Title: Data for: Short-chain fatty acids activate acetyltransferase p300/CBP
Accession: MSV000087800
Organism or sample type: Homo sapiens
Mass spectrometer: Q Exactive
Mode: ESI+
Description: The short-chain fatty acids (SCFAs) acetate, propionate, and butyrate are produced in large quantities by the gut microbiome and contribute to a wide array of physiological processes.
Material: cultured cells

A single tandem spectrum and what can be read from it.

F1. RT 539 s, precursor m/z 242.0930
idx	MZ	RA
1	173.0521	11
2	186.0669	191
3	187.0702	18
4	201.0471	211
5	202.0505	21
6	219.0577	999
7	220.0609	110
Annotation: Unknown.
